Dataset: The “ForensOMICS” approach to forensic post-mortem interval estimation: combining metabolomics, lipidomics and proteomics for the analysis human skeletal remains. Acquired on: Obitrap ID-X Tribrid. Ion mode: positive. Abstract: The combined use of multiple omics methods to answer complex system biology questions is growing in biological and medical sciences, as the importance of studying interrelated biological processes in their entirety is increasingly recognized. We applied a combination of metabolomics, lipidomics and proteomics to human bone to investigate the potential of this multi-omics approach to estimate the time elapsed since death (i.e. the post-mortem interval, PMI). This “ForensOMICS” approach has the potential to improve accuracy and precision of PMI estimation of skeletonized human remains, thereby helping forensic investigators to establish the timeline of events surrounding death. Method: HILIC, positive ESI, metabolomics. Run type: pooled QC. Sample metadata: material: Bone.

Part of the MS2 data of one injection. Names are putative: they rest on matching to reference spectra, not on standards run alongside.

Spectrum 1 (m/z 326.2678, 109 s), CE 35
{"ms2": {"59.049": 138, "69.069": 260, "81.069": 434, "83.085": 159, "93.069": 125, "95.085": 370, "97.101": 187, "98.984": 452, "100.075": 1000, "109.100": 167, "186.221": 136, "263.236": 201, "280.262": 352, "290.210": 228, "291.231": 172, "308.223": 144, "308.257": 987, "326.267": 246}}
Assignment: Composition C19H36NO3+; not identified further. Confidence 0.99.
Annotated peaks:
59.049: C3H7O+
69.069: C5H9+
81.069: C6H9+
83.085: C6H11+
93.069: C7H9+
95.085: C7H11+
97.101: C7H13+
100.075: C5H10NO+
109.100: C8H13+
186.221: C12H28N+ loss of C7H8O3
263.236: C18H31O+ loss of CH5NO2
280.262: C18H34NO+ loss of CH2O2
291.231: C19H31O2+ loss of H2O + NH3
308.257: C19H34NO2+ loss of H2O
326.267: C19H36NO3+ (precursor)

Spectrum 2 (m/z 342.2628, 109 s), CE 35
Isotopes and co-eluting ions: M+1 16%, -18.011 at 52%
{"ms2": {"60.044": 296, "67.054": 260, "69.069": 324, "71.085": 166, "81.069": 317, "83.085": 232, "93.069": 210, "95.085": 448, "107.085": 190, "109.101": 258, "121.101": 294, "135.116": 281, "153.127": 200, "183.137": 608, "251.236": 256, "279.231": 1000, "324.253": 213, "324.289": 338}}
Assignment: Composition C19H36NO4+; not identified further. Confidence 0.99.
Annotated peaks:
60.044: C2H6NO+
67.054: C5H7+
69.069: C5H9+
71.085: C5H11+
81.069: C6H9+
83.085: C6H11+
93.069: C7H9+
95.085: C7H11+
107.085: C8H11+
109.101: C8H13+
121.101: C9H13+
135.116: C10H15+
153.127: C10H17O+ loss of C9H19NO3
183.137: C11H19O2+ loss of C8H17NO2
251.236: C17H31O+ loss of C2H5NO3
279.231: C18H31O2+ loss of CH5NO2
324.253: C19H34NO3+ loss of H2O

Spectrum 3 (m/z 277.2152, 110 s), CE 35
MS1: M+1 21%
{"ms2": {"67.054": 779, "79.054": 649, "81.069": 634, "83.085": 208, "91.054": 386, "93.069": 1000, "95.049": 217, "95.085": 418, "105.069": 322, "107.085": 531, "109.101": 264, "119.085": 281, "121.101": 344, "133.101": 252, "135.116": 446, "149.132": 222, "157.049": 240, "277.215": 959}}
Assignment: Composition C18H29O2+; not identified further. Confidence 1.00.
Annotated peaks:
67.054: C5H7+
79.054: C6H7+ loss of C12H22O2
81.069: C6H9+ loss of C12H20O2
83.085: C6H11+ loss of C12H18O2
91.054: C7H7+ loss of C11H22O2
93.069: C7H9+ loss of C11H20O2
95.049: C6H7O+ loss of C12H22O
95.085: C7H11+ loss of C11H18O2
105.069: C8H9+ loss of C10H20O2
107.085: C8H11+ loss of C10H18O2
109.101: C8H13+ loss of C10H16O2
119.085: C9H11+ loss of C9H18O2
121.101: C9H13+ loss of C9H16O2
133.101: C10H13+ loss of C8H16O2
135.116: C10H15+ loss of C8H14O2
149.132: C11H17+ loss of C7H12O2
277.215: C18H29O2+ (precursor)

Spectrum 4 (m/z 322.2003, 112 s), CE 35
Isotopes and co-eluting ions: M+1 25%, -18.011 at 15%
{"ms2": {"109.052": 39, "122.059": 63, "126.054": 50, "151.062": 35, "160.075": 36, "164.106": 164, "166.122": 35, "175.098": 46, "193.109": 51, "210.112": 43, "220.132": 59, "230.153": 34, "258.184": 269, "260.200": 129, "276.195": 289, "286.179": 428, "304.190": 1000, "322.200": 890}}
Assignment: Ion C18H28NO4+, likely [M+H]+ of C18H27NO4; structure open. Confidence 0.96.
Annotated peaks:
122.059: C7H8NO+
126.054: C6H8NO2+ loss of C12H20O2
164.106: C10H14NO+ loss of C8H14O3
210.112: C11H16NO3+ loss of C7H12O
220.132: C13H18NO2+ loss of C5H10O2
258.184: C17H24NO+ loss of CH2O2 + H2O
260.200: C17H26NO+ loss of CH2O3
276.195: C17H26NO2+ loss of CH2O2
286.179: C18H24NO2+ loss of 2 H2O
304.190: C18H26NO3+ loss of H2O
322.200: C18H28NO4+ (precursor)

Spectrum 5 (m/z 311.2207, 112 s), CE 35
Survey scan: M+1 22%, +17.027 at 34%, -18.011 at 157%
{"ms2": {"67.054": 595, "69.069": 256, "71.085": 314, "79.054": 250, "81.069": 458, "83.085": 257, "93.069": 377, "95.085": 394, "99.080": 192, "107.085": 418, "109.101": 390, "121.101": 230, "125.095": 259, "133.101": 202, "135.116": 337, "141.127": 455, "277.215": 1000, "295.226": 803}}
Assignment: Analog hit: FA 18:3;O | [M+H]+ | delta +15.9949 | +O. Formula C18H30O4, [M+H]+. The scaffold is a hypothesis.
Annotated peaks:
67.054: C5H7+
69.069: C5H9+
71.085: C5H11+
79.054: C6H7+
81.069: C6H9+
83.085: C6H11+
93.069: C7H9+
95.085: C7H11+
99.080: C6H11O+
107.085: C8H11+
109.101: C8H13+
121.101: C9H13+ loss of C9H18O4
125.095: C8H13O+ loss of C10H18O3
133.101: C10H13+ loss of C8H18O4
135.116: C10H15+ loss of C8H16O4

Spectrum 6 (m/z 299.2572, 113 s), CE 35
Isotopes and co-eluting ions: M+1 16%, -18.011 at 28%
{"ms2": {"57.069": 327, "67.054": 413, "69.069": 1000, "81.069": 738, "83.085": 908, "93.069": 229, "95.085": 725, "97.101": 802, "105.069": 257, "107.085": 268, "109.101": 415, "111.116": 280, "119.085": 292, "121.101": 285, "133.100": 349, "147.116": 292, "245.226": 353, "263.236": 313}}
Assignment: Composition C18H35O3+; not identified further. Confidence 1.00.
Annotated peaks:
57.069: C4H9+
67.054: C5H7+
69.069: C5H9+
81.069: C6H9+
83.085: C6H11+
93.069: C7H9+
95.085: C7H11+
97.101: C7H13+
105.069: C8H9+ loss of C10H26O3
107.085: C8H11+ loss of C10H24O3
109.101: C8H13+ loss of C10H22O3
111.116: C8H15+ loss of C10H20O3
119.085: C9H11+ loss of C9H24O3
121.101: C9H13+ loss of C9H22O3
133.100: C10H13+ loss of C8H22O3
147.116: C11H15+ loss of C7H20O3
245.226: C18H29+ loss of 3 H2O
263.236: C18H31O+ loss of 2 H2O

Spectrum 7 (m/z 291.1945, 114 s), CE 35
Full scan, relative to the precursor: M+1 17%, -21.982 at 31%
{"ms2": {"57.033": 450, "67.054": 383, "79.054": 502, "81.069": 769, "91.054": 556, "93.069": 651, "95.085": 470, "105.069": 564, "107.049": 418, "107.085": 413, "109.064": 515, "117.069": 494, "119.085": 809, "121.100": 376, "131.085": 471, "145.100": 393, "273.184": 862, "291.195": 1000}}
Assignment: Level 3: related to the [M+H]+ ion of 8-[3-oxo-2-[(E)-pent-2-enyl]cyclopenten-1-yl]octanoic acid, CCC=CCC1=C(CCCCCCCC(=O)O)CCC1=O, with -H2 (-2.0157 Da). So [M+H]+ of C18H26O3. Reads as two fewer hydrogens (one more ring or double bond). The scaffold is a hypothesis.
Annotated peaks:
79.054: C6H7+
81.069: C6H9+
91.054: C7H7+
93.069: C7H9+ loss of C11H18O3
95.085: C7H11+ loss of C11H16O3
105.069: C8H9+ loss of C10H18O3
107.049: C7H7O+ loss of C11H20O2
107.085: C8H11+ loss of C10H16O3
109.064: C7H9O+ loss of C11H18O2
117.069: C9H9+ loss of C9H18O3
119.085: C9H11+ loss of C9H16O3
121.100: C9H13+ loss of C9H14O3
131.085: C10H11+ loss of C8H16O3
145.100: C11H13+ loss of C7H14O3
273.184: C18H25O2+ loss of H2O
291.195: C18H27O3+ (precursor)

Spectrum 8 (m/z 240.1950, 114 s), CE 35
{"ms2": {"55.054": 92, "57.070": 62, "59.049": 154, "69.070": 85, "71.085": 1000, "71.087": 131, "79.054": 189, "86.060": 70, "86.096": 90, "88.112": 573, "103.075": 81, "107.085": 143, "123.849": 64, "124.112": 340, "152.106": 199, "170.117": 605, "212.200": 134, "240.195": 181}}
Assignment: Composition C14H26NO2+; not identified further. Confidence 1.00.
Annotated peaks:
55.054: C4H7+ loss of C10H19NO2
57.070: C4H9+ loss of C10H17NO2
59.049: C3H7O+ loss of C11H19NO
69.070: C5H9+ loss of C9H17NO2
71.085: C5H11+ loss of C9H15NO2
79.054: C6H7+ loss of C8H19NO2
86.060: C4H8NO+ loss of C10H18O
86.096: C5H12N+ loss of C9H14O2
88.112: C5H14N+ loss of C9H12O2
103.075: C5H11O2+ loss of C9H15N
107.085: C8H11+ loss of C6H15NO2
124.112: C8H14N+ loss of C6H12O2
152.106: C9H14NO+ loss of C5H12O
170.117: C9H16NO2+ loss of C5H10
212.200: C13H26NO+ loss of CO
240.195: C14H26NO2+ (precursor)
Chance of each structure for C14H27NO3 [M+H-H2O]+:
9-oxo-9-(pentylamino)nonanoic acid, CCCCCNC(=O)CCCCCCCC(=O)O 0.15
CCC(C)CNC(=O)CCCCCCCC(=O)O (in silico) 0.07
not listed 0.78

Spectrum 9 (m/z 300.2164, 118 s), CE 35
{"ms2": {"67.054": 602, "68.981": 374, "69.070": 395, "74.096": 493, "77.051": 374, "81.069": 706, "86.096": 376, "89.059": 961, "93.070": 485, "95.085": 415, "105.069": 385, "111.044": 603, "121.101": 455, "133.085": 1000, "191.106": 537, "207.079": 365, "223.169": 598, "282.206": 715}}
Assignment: Ion formula probably C16H30NO4+. Confidence 0.87.
Annotated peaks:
67.054: C5H7+
69.070: C5H9+
74.096: C4H12N+
81.069: C6H9+
86.096: C5H12N+
93.070: C7H9+
95.085: C7H11+
105.069: C8H9+ loss of C8H21NO4
111.044: C6H7O2+ loss of C10H23NO2
121.101: C9H13+ loss of C7H17NO4
223.169: C14H23O2+ loss of C2H7NO2
282.206: C16H28NO3+ loss of H2O

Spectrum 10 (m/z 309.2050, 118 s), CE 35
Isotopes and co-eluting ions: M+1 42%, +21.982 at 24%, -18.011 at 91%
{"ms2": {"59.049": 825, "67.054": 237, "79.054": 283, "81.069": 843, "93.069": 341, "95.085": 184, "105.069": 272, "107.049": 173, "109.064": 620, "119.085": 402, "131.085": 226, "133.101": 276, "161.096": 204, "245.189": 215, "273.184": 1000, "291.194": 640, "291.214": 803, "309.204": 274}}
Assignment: Composition C18H29O4+; not identified further. Confidence 1.00.
Annotated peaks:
59.049: C3H7O+
67.054: C5H7+
79.054: C6H7+
81.069: C6H9+
93.069: C7H9+
95.085: C7H11+
105.069: C8H9+
107.049: C7H7O+
109.064: C7H9O+
119.085: C9H11+ loss of C9H18O4
131.085: C10H11+ loss of C8H18O4
133.101: C10H13+ loss of C8H16O4
161.096: C11H13O+ loss of C7H16O3
245.189: C17H25O+ loss of CH2O2 + H2O
273.184: C18H25O2+ loss of 2 H2O
291.194: C18H27O3+ loss of H2O
309.204: C18H29O4+ (precursor)

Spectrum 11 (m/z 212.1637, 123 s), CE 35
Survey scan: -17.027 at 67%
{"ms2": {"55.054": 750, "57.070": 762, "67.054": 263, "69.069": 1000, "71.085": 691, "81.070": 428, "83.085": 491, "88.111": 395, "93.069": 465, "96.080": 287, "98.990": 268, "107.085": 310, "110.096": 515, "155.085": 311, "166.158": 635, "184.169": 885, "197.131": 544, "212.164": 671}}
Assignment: Composition C12H22NO2+; not identified further. Confidence 1.00.
Annotated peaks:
55.054: C4H7+ loss of C8H15NO2
57.070: C4H9+ loss of C8H13NO2
67.054: C5H7+ loss of C7H15NO2
69.069: C5H9+ loss of C7H13NO2
71.085: C5H11+ loss of C7H11NO2
81.070: C6H9+ loss of C6H13NO2
83.085: C6H11+ loss of C6H11NO2
88.111: C5H14N+ loss of C7H8O2
93.069: C7H9+ loss of C5H13NO2
96.080: C6H10N+ loss of C6H12O2
107.085: C8H11+ loss of C4H11NO2
110.096: C7H12N+ loss of C5H10O2
166.158: C11H20N+ loss of CH2O2
184.169: C11H22NO+ loss of CO
212.164: C12H22NO2+ (precursor)

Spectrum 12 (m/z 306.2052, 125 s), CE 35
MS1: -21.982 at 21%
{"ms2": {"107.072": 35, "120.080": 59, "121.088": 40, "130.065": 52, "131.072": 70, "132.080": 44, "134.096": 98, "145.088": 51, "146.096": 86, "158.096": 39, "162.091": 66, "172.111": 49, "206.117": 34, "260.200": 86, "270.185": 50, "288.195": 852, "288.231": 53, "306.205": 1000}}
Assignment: Composition C18H28NO3+; not identified further. Confidence 1.00.
Annotated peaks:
120.080: C8H10N+ loss of C10H18O3
130.065: C9H8N+ loss of C9H20O3
132.080: C9H10N+ loss of C9H18O3
134.096: C9H12N+ loss of C9H16O3
146.096: C10H12N+ loss of C8H16O3
158.096: C11H12N+ loss of C7H16O3
162.091: C10H12NO+ loss of C8H16O2
172.111: C12H14N+ loss of C6H14O3
206.117: C12H16NO2+ loss of C6H12O
260.200: C17H26NO+ loss of CH2O2
270.185: C18H24NO+ loss of 2 H2O
288.195: C18H26NO2+ loss of H2O
306.205: C18H28NO3+ (precursor)

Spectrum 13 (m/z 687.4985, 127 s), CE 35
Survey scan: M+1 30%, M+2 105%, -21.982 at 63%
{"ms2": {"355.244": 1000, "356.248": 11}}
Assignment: Ion C36H72NaO10+, likely [2M+Na]+ of C18H36O5; structure open. Class: Fatty Acyls. Another ion of the same compound would help confirm this. Confidence 0.92.
Annotated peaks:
355.244: C18H36NaO5+

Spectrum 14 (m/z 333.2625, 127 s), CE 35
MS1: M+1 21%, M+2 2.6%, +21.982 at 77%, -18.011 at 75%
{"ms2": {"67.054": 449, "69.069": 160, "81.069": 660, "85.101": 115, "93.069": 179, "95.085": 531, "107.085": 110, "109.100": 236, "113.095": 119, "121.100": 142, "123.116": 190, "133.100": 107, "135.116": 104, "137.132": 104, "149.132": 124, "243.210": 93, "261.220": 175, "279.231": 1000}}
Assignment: Composition C18H37O5+; not identified further. Class: Fatty Acyls. Confidence 1.00.
Annotated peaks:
67.054: C5H7+
69.069: C5H9+
81.069: C6H9+
85.101: C6H13+
93.069: C7H9+
95.085: C7H11+
107.085: C8H11+
109.100: C8H13+
113.095: C7H13O+
121.100: C9H13+
123.116: C9H15+
133.100: C10H13+
135.116: C10H15+ loss of C8H22O5
137.132: C10H17+ loss of C8H20O5
149.132: C11H17+ loss of C7H20O5
243.210: C18H27+ loss of H10O5
261.220: C18H29O+ loss of H8O4
279.231: C18H31O2+ loss of 3 H2O

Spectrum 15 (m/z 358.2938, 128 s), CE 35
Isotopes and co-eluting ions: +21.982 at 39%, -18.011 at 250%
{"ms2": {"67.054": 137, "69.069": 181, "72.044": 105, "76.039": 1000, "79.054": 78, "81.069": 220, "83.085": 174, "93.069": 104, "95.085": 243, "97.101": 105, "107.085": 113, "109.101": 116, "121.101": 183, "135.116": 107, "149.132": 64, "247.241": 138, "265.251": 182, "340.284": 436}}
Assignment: Composition C20H40NO4+; not identified further. Class: Carboxylic acids and derivatives. Confidence 1.00.
Annotated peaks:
67.054: C5H7+
69.069: C5H9+
72.044: C3H6NO+
76.039: C2H6NO2+
79.054: C6H7+
81.069: C6H9+
83.085: C6H11+
93.069: C7H9+
95.085: C7H11+
97.101: C7H13+
107.085: C8H11+
109.101: C8H13+
121.101: C9H13+
135.116: C10H15+
149.132: C11H17+
247.241: C18H31+ loss of C2H9NO4
265.251: C18H33O+ loss of C2H7NO3
340.284: C20H38NO3+ loss of H2O

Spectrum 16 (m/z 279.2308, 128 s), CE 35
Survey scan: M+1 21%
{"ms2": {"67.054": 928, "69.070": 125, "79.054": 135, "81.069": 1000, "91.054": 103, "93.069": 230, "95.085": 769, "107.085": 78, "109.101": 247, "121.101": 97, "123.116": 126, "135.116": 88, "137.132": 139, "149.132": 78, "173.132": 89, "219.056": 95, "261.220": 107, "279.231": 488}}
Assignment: Composition C18H31O2+; not identified further. Class: Fatty Acyls. Confidence 1.00.
Annotated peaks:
67.054: C5H7+
69.070: C5H9+
79.054: C6H7+
81.069: C6H9+ loss of C12H22O2
91.054: C7H7+ loss of C11H24O2
93.069: C7H9+ loss of C11H22O2
95.085: C7H11+ loss of C11H20O2
107.085: C8H11+ loss of C10H20O2
109.101: C8H13+ loss of C10H18O2
121.101: C9H13+ loss of C9H18O2
123.116: C9H15+ loss of C9H16O2
135.116: C10H15+ loss of C8H16O2
137.132: C10H17+ loss of C8H14O2
149.132: C11H17+ loss of C7H14O2
261.220: C18H29O+ loss of H2O
279.231: C18H31O2+ (precursor)

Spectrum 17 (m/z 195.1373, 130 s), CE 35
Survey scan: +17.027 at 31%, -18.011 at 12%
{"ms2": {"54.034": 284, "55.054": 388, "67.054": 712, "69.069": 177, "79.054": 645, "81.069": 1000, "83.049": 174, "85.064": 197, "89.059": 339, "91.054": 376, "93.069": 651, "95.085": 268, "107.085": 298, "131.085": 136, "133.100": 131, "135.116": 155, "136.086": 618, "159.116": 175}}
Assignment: Composition C12H19O2+; not identified further. Confidence 1.00.
Annotated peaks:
55.054: C4H7+ loss of C8H12O2
67.054: C5H7+ loss of C7H12O2
69.069: C5H9+ loss of C7H10O2
79.054: C6H7+ loss of C6H12O2
81.069: C6H9+ loss of C6H10O2
83.049: C5H7O+ loss of C7H12O
85.064: C5H9O+ loss of C7H10O
91.054: C7H7+ loss of C5H12O2
93.069: C7H9+ loss of C5H10O2
95.085: C7H11+ loss of C5H8O2
107.085: C8H11+ loss of C4H8O2
131.085: C10H11+ loss of C2H8O2
133.100: C10H13+ loss of C2H6O2
135.116: C10H15+ loss of C2H4O2
159.116: C12H15+ loss of 2 H2O

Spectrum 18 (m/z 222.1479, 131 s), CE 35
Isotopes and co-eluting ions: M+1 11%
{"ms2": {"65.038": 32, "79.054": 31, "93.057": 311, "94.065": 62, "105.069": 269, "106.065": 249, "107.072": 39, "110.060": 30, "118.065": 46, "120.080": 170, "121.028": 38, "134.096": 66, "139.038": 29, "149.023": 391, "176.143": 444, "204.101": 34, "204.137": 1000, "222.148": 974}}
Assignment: Composition C13H20NO2+; not identified further. Confidence 1.00.
Annotated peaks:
93.057: C6H7N+•
94.065: C6H8N+ loss of C7H12O2
105.069: C8H9+ loss of C5H11NO2
106.065: C7H8N+ loss of C6H12O2
118.065: C8H8N+ loss of C5H12O2
120.080: C8H10N+ loss of C5H10O2
134.096: C9H12N+ loss of C4H8O2
176.143: C12H18N+ loss of CH2O2
204.137: C13H18NO+ loss of H2O
222.148: C13H20NO2+ (precursor)

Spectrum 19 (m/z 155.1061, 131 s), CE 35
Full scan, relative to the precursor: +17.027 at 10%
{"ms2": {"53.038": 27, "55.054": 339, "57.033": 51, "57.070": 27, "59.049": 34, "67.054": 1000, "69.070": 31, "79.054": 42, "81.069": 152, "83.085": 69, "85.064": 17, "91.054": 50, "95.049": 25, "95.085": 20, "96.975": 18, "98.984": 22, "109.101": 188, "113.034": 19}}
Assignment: Composition C9H15O2+; not identified further. Confidence 1.00.
Annotated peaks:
55.054: C4H7+ loss of C5H8O2
57.033: C3H5O+ loss of C6H10O
67.054: C5H7+ loss of C4H8O2
79.054: C6H7+ loss of C3H8O2
81.069: C6H9+ loss of C3H6O2
83.085: C6H11+ loss of C3H4O2
91.054: C7H7+ loss of C2H8O2
109.101: C8H13+ loss of CH2O2

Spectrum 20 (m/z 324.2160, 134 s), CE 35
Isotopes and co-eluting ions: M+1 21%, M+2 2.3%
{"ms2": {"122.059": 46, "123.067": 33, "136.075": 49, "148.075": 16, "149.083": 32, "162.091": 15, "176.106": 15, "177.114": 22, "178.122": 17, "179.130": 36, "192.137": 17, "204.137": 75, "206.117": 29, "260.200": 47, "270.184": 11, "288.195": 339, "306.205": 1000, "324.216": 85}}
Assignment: Ion C18H30NO4+, likely [M+H]+ of C18H29NO4; structure open. Confidence 0.99.
Annotated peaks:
122.059: C7H8NO+
136.075: C8H10NO+ loss of C10H20O3
204.137: C13H18NO+ loss of C5H12O3
260.200: C17H26NO+ loss of CH2O2 + H2O
288.195: C18H26NO2+ loss of 2 H2O
306.205: C18H28NO3+ loss of H2O
324.216: C18H30NO4+ (precursor)

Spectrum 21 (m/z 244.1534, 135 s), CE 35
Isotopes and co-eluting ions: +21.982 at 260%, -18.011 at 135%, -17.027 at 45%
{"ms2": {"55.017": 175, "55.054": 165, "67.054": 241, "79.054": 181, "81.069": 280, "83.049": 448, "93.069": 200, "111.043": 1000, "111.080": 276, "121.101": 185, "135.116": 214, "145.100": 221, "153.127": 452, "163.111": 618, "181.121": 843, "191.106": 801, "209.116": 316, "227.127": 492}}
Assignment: Composition C12H22NO4+; not identified further. Confidence 1.00.
Annotated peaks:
55.017: C3H3O+ loss of C9H19NO3
55.054: C4H7+ loss of C8H15NO4
67.054: C5H7+ loss of C7H15NO4
79.054: C6H7+ loss of C6H15NO4
81.069: C6H9+ loss of C6H13NO4
83.049: C5H7O+ loss of C7H15NO3
93.069: C7H9+ loss of C5H13NO4
111.043: C6H7O2+ loss of C6H15NO2
111.080: C7H11O+ loss of C5H11NO3
121.101: C9H13+ loss of C3H9NO4
135.116: C10H15+ loss of C2H7NO4
145.100: C11H13+ loss of CH9NO4
153.127: C10H17O+ loss of C2H5NO3
163.111: C11H15O+ loss of CH7NO3
181.121: C11H17O2+ loss of CH5NO2
191.106: C12H15O2+ loss of 2 H2O + NH3
209.116: C12H17O3+ loss of H2O + NH3
227.127: C12H19O4+ loss of NH3

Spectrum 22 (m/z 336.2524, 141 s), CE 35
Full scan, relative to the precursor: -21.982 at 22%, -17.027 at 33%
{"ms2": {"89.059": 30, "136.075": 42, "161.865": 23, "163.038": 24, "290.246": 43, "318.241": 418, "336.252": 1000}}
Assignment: Ion C20H34NO3+, likely [M+H]+ of C20H33NO3; structure open. Confidence 0.97.
Annotated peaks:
136.075: C8H10NO+
163.038: C9H7O3+ loss of C11H27N
290.246: C19H32NO+ loss of CH2O2
318.241: C20H32NO2+ loss of H2O
336.252: C20H34NO3+ (precursor)

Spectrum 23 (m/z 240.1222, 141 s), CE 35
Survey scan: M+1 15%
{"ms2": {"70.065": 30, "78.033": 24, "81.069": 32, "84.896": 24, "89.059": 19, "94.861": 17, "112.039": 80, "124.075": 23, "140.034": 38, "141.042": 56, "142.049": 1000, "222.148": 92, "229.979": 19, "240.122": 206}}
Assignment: C12H17NO4, seen as [M+H]+. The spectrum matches Dihydroisoflavipucine, Cc1cc2c(c(=O)[nH]1)OC(C(O)CC(C)C)O2 (MSI level 2).
Annotated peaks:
81.069: C6H9+ loss of C6H9NO4
112.039: C5H6NO2+ loss of C7H12O2
140.034: C6H6NO3+ loss of C6H12O
142.049: C6H8NO3+ loss of C6H10O
240.122: C12H18NO4+ (precursor)

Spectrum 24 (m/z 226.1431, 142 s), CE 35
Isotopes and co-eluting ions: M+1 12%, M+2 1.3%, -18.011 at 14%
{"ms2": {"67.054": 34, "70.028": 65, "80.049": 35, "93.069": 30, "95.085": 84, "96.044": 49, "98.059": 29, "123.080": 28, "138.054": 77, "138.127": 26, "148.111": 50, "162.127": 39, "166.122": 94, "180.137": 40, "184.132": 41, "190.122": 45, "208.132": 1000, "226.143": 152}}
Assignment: Ion C12H20NO3+, likely [M+H]+ of C12H19NO3; structure open. Confidence 0.91.
Annotated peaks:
70.028: C3H4NO+ loss of C9H16O2
95.085: C7H11+ loss of C5H9NO3
96.044: C5H6NO+ loss of C7H14O2
138.054: C7H8NO2+ loss of C5H12O
148.111: C10H14N+ loss of C2H6O3
166.122: C10H16NO+ loss of C2H4O2
184.132: C10H18NO2+ loss of C2H2O
190.122: C12H16NO+ loss of 2 H2O
208.132: C12H18NO2+ loss of H2O
226.143: C12H20NO3+ (precursor)

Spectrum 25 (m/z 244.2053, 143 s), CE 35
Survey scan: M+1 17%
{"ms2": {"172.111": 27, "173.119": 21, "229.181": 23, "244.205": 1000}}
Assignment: Composition C17H26N+; not identified further. Confidence 0.99.
Annotated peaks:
172.111: C12H14N+ loss of C5H12
173.119: C12H15N+•
229.181: C16H23N+•
244.205: C17H26N+ (precursor)
Chance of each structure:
1-hexyl-2,3,3-trimethylindol-1-ium, CCCCCC[N+]1=C(C)C(C)(C)c2ccccc21 as [M]+ 0.08
2,2,4-trimethyl-6-pentyl-1H-quinoline, CCCCCc1ccc2c(c1)C(C)=CC(C)(C)N2 as [M+H]+ 0.07
not listed 0.85

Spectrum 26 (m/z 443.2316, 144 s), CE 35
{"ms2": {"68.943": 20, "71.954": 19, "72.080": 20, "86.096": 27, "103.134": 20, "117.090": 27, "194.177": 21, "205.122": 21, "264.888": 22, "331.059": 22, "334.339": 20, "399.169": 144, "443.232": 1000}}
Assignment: Composition C28H31N2O3+; not identified further. Class: Benzopyrans. Confidence 0.94.
Annotated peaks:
72.080: C4H10N+
86.096: C5H12N+
117.090: C6H13O2+
205.122: C13H17O2+
399.169: C25H23N2O3+ loss of C3H8
443.232: C28H31N2O3+ (precursor)

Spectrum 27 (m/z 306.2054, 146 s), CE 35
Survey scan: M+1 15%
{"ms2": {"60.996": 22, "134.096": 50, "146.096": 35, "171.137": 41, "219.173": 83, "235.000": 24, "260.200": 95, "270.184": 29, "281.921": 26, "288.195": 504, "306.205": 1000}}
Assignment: Composition C18H28NO3+; not identified further. Confidence 1.00.
Annotated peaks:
134.096: C9H12N+ loss of C9H16O3
146.096: C10H12N+ loss of C8H16O3
171.137: C10H19O2+ loss of C8H9NO
219.173: C15H23O+ loss of C3H5NO2
260.200: C17H26NO+ loss of CH2O2
270.184: C18H24NO+ loss of 2 H2O
288.195: C18H26NO2+ loss of H2O
306.205: C18H28NO3+ (precursor)

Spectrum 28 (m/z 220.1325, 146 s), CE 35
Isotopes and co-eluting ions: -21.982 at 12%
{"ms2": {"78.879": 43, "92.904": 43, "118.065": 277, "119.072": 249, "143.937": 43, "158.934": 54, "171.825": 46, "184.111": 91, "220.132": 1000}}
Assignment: Ion C13H18NO2+, likely [M+H]+ of C13H17NO2; structure open. Confidence 0.95.
Annotated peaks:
118.065: C8H8N+ loss of C5H10O2
119.072: C8H9N+•
184.111: C13H14N+ loss of 2 H2O
220.132: C13H18NO2+ (precursor)

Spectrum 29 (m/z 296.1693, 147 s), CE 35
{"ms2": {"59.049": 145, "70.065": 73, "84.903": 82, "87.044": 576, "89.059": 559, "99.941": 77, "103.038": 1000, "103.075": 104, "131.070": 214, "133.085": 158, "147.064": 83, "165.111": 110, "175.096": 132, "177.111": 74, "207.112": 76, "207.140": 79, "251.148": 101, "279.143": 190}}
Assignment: Composition C12H26NO7+; not identified further. Confidence 0.91.
Annotated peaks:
59.049: C3H7O+
87.044: C4H7O2+
89.059: C4H9O2+
103.038: C4H7O3+ loss of C8H19NO4
103.075: C5H11O2+ loss of C7H15NO5
131.070: C6H11O3+ loss of C6H15NO4
133.085: C6H13O3+ loss of C6H13NO4
147.064: C6H11O4+ loss of C6H15NO3
165.111: C7H17O4+ loss of C5H9NO3
175.096: C8H15O4+ loss of C4H11NO3
177.111: C8H17O4+ loss of C4H9NO3
251.148: C11H23O6+ loss of CH3NO
279.143: C12H23O7+ loss of NH3
